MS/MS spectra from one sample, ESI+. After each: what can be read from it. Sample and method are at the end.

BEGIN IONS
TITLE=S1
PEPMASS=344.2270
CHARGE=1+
45.0340 30 C2H5O+
45.0447 18
58.0646 8
64.9269 2
75.0231 5
87.0431 11 C4H7O2+
89.0596 100 C4H9O2+
115.0567 8
133.0857 80 C6H13O3+
155.0307 4
203.1072 2
227.2117 2
325.3191 4
327.1998 10 C14H31O8+ (NH3 lost)
END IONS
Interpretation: heptaethylene glycol, OCCOCCOCCOCCOCCOCCOCCO; C14H30O8, [M+NH4]+. No standard was run. Class: Organooxygen compounds. (p = 0.94).
Structure candidates for C14H30O8 [M+NH4]+, most likely first: heptaethylene glycol, OCCOCCOCCOCCOCCOCCOCCO 94% | none of these 6%

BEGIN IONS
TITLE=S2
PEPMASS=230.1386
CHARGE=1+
42.0340 12 C2H4N+
59.0363 2
66.0347 7 C4H4N+
82.0645 4 C5H8N+
85.1001 3 C6H13+
107.0592 14 C6H7N2+
124.0872 44 C6H10N3+
124.1302 1
131.0616 2 C8H7N2+ (C4H9N3 lost)
148.0839 7
149.0815 11 C7H9N4+ (C5H7N lost)
172.0867 12 C10H10N3+ (C2H6N2 lost)
189.1108 1
230.1378 100 C12H16N5+ (precursor)
END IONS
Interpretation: The ion is C12H16N5+. Class: Diazines. (p = 0.94).

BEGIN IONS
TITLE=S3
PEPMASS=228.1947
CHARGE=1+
43.0180 48 C2H3O+
55.0539 89 C4H7+
57.0707 28 C4H9+
67.0539 100 C5H7+
74.0323 8
79.0494 4
83.0864 81 C6H11+
94.0717 36
109.0995 34 C8H13+
122.0646 19
133.1039 11
182.1521 21 C11H20NO+ (C2H6O lost)
208.0783 5
211.1708 3
END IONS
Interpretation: Likely formula C13H25NO2 ([M+H]+, ion C13H26NO2+). (p = 0.92).
Structure candidates for C13H25NO2 [M+H]+, most likely first: 13-aminotridec-8-enoic acid, NCCCCC=CCCCCCCC(=O)O 36% | none of these 64%

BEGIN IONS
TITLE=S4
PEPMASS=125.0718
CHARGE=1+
42.0346 100 C2H4N+ (C4H5NO lost)
43.0182 18 C2H3O+ (C4H6N2 lost)
43.0380 8
56.0495 15 C3H6N+ (C3H3NO lost)
56.0717 1
67.0287 10 C3H3N2+ (C3H6O lost)
69.0435 8 C3H5N2+ (C3H4O lost)
69.0697 11 C5H9+ (CN2O lost)
83.0579 7
84.0442 82 C4H6NO+ (C2H3N lost)
95.0494 8
107.0619 11 C6H7N2+ (H2O lost)
125.0684 20
END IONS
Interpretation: The ion is C6H9N2O+. (p = 0.91).

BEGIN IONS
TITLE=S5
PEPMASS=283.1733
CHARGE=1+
45.0341 100 C2H5O+
46.0379 8
57.0323 7 C3H5O+
69.0704 5 C5H9+
73.0374 10
85.1001 5 C6H13+
87.0457 6
89.0594 49 C4H9O2+
90.0615 9
95.0844 15 C7H11+
133.0875 10
137.0602 10 C8H9O2+
177.0871 13
209.1297 4
END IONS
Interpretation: Hexaethylene glycol, OCCOCCOCCOCCOCCOCCO; C12H26O7, [M+H]+. No standard was run. (p = 0.92).
Structure candidates for C12H26O7 [M+H]+, most likely first: Hexaethylene glycol, OCCOCCOCCOCCOCCOCCO 92% | none of these 8%

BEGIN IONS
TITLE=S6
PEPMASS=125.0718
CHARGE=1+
41.0390 26 C3H5+ (C3H4N2O lost)
41.0636 1
42.0340 100 C2H4N+ (C4H5NO lost)
42.0609 2
43.0175 13 C2H3O+ (C4H6N2 lost)
58.0629 7
83.0609 23 C4H7N2+ (C2H2O lost)
84.0440 61 C4H6NO+ (C2H3N lost)
84.0629 22
105.0708 14
108.0614 15
109.0434 13
109.0817 2
125.0725 35 C6H9N2O+ (precursor)
END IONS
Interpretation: The ion is C6H9N2O+. (p = 0.91).

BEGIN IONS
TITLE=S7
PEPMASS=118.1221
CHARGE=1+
43.0180 6
44.0500 84 C2H6N+ (C4H10O lost)
45.0345 45 C2H5O+ (C4H11N lost)
46.0655 9 C2H8N+ (C4H8O lost)
58.0279 2
58.0658 100 C3H8N+ (C3H8O lost)
59.0734 92
62.9296 1
70.0640 4 C4H8N+ (C2H8O lost)
72.0811 80 C4H10N+ (C2H6O lost)
74.0967 8 C4H12N+ (C2H4O lost)
100.1130 44 C6H14N+ (H2O lost)
118.1207 26
END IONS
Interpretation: [M+H]+ of C6H15NO. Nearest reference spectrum N,N-Diethylethanolamine, CCN(CC)CCO; the fit is partial, so an isomer is as likely.

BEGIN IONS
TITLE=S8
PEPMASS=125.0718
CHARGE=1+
42.0343 100 C2H4N+ (C4H5NO lost)
55.0557 21 C4H7+ (C2H2N2O lost)
57.0324 13 C3H5O+ (C3H4N2 lost)
57.0699 19 C4H9+ (C2N2O lost)
58.0665 14 C3H8N+ (C3HNO lost)
67.0159 5
78.0424 11
80.0547 13
81.0695 15
84.0445 44 C4H6NO+ (C2H3N lost)
84.0634 18
96.0665 8
97.0757 7 C5H9N2+ (CO lost)
108.0630 12
END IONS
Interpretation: The ion is C6H9N2O+. (p = 0.91).

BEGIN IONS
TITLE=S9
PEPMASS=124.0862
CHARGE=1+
42.0344 67 C2H4N+ (C4H6N2 lost)
44.0573 3
55.0297 5 C2H3N2+ (C4H7N lost)
80.0497 2
81.0688 1
83.0611 69 C4H7N2+ (C2H3N lost)
95.0145 3
106.0633 2
107.0579 9
107.0685 7
124.0861 100 C6H10N3+ (precursor)
END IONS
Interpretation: The ion is C6H10N3+. (p = 1.00).

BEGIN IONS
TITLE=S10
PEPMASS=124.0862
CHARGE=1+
42.0345 84 C2H4N+ (C4H6N2 lost)
43.0382 6
66.0329 1
67.0519 2
83.0601 53 C4H7N2+ (C2H3N lost)
106.0608 3
107.0607 22 C6H7N2+ (NH3 lost)
124.0871 100 C6H10N3+ (precursor)
END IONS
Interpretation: The ion is C6H10N3+. (p = 1.00).

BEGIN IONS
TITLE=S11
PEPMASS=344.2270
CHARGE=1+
45.0344 44 C2H5O+
45.0437 23
46.0368 16
79.0553 17 C6H7+
89.0596 100 C4H9O2+
115.0776 15
133.0867 55 C6H13O3+
151.0701 7
177.1112 8 C8H17O4+
179.1034 7
184.0609 12
227.9998 6
286.1003 8
327.1937 28
END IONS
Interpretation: heptaethylene glycol, OCCOCCOCCOCCOCCOCCOCCO; C14H30O8, [M+NH4]+. No standard was run. (p = 0.93).
Structure candidates for C14H30O8 [M+NH4]+, most likely first: heptaethylene glycol, OCCOCCOCCOCCOCCOCCOCCO 93% | none of these 7%

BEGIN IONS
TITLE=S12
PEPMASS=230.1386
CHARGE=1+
43.0545 6 C3H7+
57.0715 6
82.0633 16
83.0588 4 C4H7N2+
104.0491 4 C7H6N+
107.0579 5
124.0868 32 C6H10N3+
148.0819 2
149.0814 14 C7H9N4+ (C5H7N lost)
185.1516 3
187.1115 2
189.1120 5 C10H13N4+ (C2H3N lost)
212.2393 2
230.1385 100 C12H16N5+ (precursor)
END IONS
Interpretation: The ion is C12H16N5+. (p = 0.94).

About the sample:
Organism or sample type: Homo sapiens
Acquired on: 6545 Q-TOF LC/MS
Study: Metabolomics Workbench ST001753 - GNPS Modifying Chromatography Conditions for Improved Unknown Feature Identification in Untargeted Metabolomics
Keywords: GNPS
